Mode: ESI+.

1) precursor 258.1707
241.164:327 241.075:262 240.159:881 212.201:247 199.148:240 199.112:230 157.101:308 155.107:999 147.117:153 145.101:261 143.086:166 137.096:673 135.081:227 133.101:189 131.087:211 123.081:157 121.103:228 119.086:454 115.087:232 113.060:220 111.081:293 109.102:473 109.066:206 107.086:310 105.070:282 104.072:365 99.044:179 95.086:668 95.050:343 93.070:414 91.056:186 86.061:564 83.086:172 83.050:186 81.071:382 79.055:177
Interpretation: Composition C13H24NO4+; not identified further. tR 193 s.
Assigned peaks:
- 79.055: C6H7+ loss of C7H17NO4
- 81.071: C6H9+ loss of C7H15NO4
- 83.050: C5H7O+ loss of C8H17NO3
- 83.086: C6H11+ loss of C7H13NO4
- 86.061: C4H8NO+ loss of C9H16O3
- 93.070: C7H9+ loss of C6H15NO4
- 95.050: C6H7O+ loss of C7H17NO3
- 95.086: C7H11+ loss of C6H13NO4
- 99.044: C5H7O2+ loss of C8H17NO2
- 105.070: C8H9+ loss of C5H15NO4
- 107.086: C8H11+ loss of C5H13NO4
- 109.102: C8H13+ loss of C5H11NO4
- 111.081: C7H11O+ loss of C6H13NO3
- 113.060: C6H9O2+ loss of C7H15NO2
- 119.086: C9H11+ loss of C4H13NO4
- 133.101: C10H13+ loss of C3H11NO4
- 137.096: C9H13O+ loss of C4H11NO3
- 143.086: C11H11+ loss of C2H13NO4
- 145.101: C11H13+ loss of C2H11NO4
- 147.117: C11H15+ loss of C2H9NO4
- 155.107: C9H15O2+ loss of C4H9NO2
- 157.101: C12H13+ loss of CH11NO4
- 240.159: C13H22NO3+ loss of H2O

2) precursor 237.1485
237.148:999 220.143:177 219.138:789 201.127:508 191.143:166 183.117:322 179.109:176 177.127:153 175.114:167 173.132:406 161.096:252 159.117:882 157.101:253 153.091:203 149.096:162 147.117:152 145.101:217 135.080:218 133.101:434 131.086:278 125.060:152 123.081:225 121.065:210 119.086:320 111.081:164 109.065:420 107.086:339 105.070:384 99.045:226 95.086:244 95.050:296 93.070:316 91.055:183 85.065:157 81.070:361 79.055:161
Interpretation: C14H21O3+; most likely C14H20O3 as [M+H]+. No structure assigned. tR 195 s.
Assigned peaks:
- 79.055: C6H7+ loss of C8H14O3
- 81.070: C6H9+ loss of C8H12O3
- 85.065: C5H9O+ loss of C9H12O2
- 91.055: C7H7+ loss of C7H14O3
- 93.070: C7H9+ loss of C7H12O3
- 95.050: C6H7O+ loss of C8H14O2
- 95.086: C7H11+ loss of C7H10O3
- 99.045: C5H7O2+ loss of C9H14O
- 105.070: C8H9+ loss of C6H12O3
- 107.086: C8H11+ loss of C6H10O3
- 109.065: C7H9O+ loss of C7H12O2
- 111.081: C7H11O+ loss of C7H10O2
- 119.086: C9H11+ loss of C5H10O3
- 121.065: C8H9O+ loss of C6H12O2
- 125.060: C7H9O2+ loss of C7H12O
- 131.086: C10H11+ loss of C4H10O3
- 133.101: C10H13+ loss of C4H8O3
- 145.101: C11H13+ loss of C3H8O3
- 147.117: C11H15+ loss of C3H6O3
- 149.096: C10H13O+ loss of C4H8O2
- 153.091: C9H13O2+ loss of C5H8O
- 157.101: C12H13+ loss of C2H8O3
- 159.117: C12H15+ loss of C2H6O3
- 161.096: C11H13O+ loss of C3H8O2
- 173.132: C13H17+ loss of CH2O2 + H2O
- 177.127: C12H17O+ loss of C2H4O2
- 183.117: C14H15+ loss of 3 H2O
- 191.143: C13H19O+ loss of CH2O2
- 201.127: C14H17O+ loss of 2 H2O
- 219.138: C14H19O2+ loss of H2O
- 237.148: C14H21O3+ precursor

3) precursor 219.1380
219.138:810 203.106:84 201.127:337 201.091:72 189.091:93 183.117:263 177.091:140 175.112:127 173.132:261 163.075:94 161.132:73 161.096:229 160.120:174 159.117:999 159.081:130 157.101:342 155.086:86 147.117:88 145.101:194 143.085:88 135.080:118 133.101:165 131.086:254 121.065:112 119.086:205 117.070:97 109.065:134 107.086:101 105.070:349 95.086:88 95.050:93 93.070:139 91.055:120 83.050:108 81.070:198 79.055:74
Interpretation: Composition C14H19O2+; not identified further. tR 196 s.
Assigned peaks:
- 79.055: C6H7+ loss of C8H12O2
- 81.070: C6H9+ loss of C8H10O2
- 83.050: C5H7O+ loss of C9H12O
- 91.055: C7H7+ loss of C7H12O2
- 93.070: C7H9+ loss of C7H10O2
- 95.050: C6H7O+ loss of C8H12O
- 95.086: C7H11+ loss of C7H8O2
- 105.070: C8H9+ loss of C6H10O2
- 107.086: C8H11+ loss of C6H8O2
- 109.065: C7H9O+ loss of C7H10O
- 117.070: C9H9+ loss of C5H10O2
- 119.086: C9H11+ loss of C5H8O2
- 121.065: C8H9O+ loss of C6H10O
- 131.086: C10H11+ loss of C4H8O2
- 133.101: C10H13+ loss of C4H6O2
- 143.085: C11H11+ loss of C3H8O2
- 145.101: C11H13+ loss of C3H6O2
- 147.117: C11H15+ loss of C3H4O2
- 155.086: C12H11+ loss of C2H8O2
- 157.101: C12H13+ loss of C2H6O2
- 159.081: C11H11O+ loss of C3H8O
- 159.117: C12H15+ loss of C2H4O2
- 161.096: C11H13O+ loss of C3H6O
- 161.132: C12H17+ loss of C2H2O2
- 163.075: C10H11O2+ loss of C4H8
- 173.132: C13H17+ loss of CH2O2
- 175.112: C12H15O+ loss of C2H4O
- 177.091: C11H13O2+ loss of C3H6
- 183.117: C14H15+ loss of 2 H2O
- 189.091: C12H13O2+ loss of C2H6
- 201.127: C14H17O+ loss of H2O
- 203.106: C13H15O2+ loss of CH4
- 219.138: C14H19O2+ precursor

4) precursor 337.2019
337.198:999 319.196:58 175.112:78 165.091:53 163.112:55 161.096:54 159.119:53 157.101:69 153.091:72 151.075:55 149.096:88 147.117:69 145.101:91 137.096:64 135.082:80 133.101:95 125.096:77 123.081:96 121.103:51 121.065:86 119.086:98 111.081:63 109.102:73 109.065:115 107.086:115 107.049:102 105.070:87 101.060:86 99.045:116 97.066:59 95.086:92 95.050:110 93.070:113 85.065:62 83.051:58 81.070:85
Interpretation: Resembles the [M+H-H2O]+ spectrum of FA 18:3;O2 (m/z 293.2111); the precursor differs by +CO2. That gives C19H29O5+. The formula is firmer than the structure. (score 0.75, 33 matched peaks). tR 196 s.
Assigned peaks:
- 81.070: C6H9+
- 85.065: C5H9O+
- 93.070: C7H9+
- 95.050: C6H7O+
- 95.086: C7H11+
- 99.045: C5H7O2+
- 105.070: C8H9+
- 107.049: C7H7O+
- 107.086: C8H11+
- 109.065: C7H9O+
- 109.102: C8H13+
- 111.081: C7H11O+
- 119.086: C9H11+
- 121.065: C8H9O+
- 133.101: C10H13+
- 137.096: C9H13O+
- 145.101: C11H13+ loss of C8H16O5
- 147.117: C11H15+ loss of C8H14O5
- 149.096: C10H13O+ loss of C9H16O4
- 151.075: C9H11O2+ loss of C10H18O3
- 153.091: C9H13O2+ loss of C10H16O3
- 157.101: C12H13+ loss of C7H16O5
- 163.112: C11H15O+ loss of C8H14O4
- 165.091: C10H13O2+ loss of C9H16O3
- 337.198: C19H29O5+ precursor

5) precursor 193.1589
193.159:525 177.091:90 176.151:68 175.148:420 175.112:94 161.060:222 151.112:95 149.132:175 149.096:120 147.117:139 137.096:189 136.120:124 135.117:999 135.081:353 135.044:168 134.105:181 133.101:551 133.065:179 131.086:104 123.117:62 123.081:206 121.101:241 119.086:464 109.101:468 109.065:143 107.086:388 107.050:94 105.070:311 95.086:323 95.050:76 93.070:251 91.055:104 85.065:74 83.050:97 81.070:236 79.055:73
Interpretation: Composition C13H21O+; not identified further. tR 196 s.
Assigned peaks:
- 79.055: C6H7+ loss of C7H14O
- 81.070: C6H9+ loss of C7H12O
- 83.050: C5H7O+ loss of C8H14
- 85.065: C5H9O+ loss of C8H12
- 91.055: C7H7+ loss of C6H14O
- 93.070: C7H9+ loss of C6H12O
- 95.050: C6H7O+ loss of C7H14
- 95.086: C7H11+ loss of C6H10O
- 105.070: C8H9+ loss of C5H12O
- 107.050: C7H7O+ loss of C6H14
- 107.086: C8H11+ loss of C5H10O
- 109.065: C7H9O+ loss of C6H12
- 109.101: C8H13+ loss of C5H8O
- 119.086: C9H11+ loss of C4H10O
- 121.101: C9H13+ loss of C4H8O
- 123.117: C9H15+ loss of C4H6O
- 131.086: C10H11+ loss of C3H10O
- 133.101: C10H13+ loss of C3H8O
- 135.117: C10H15+ loss of C3H6O
- 137.096: C9H13O+ loss of C4H8
- 147.117: C11H15+ loss of C2H6O
- 149.096: C10H13O+ loss of C3H8
- 149.132: C11H17+ loss of C2H4O
- 151.112: C10H15O+ loss of C3H6
- 175.148: C13H19+ loss of H2O
- 193.159: C13H21O+ precursor

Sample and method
Source given for the study: environmental samples
Mass spectrometer: Q-Exactive
Preparation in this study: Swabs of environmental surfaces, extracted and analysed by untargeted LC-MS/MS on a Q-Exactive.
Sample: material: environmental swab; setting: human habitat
Study: MS Human Habitat Group 2
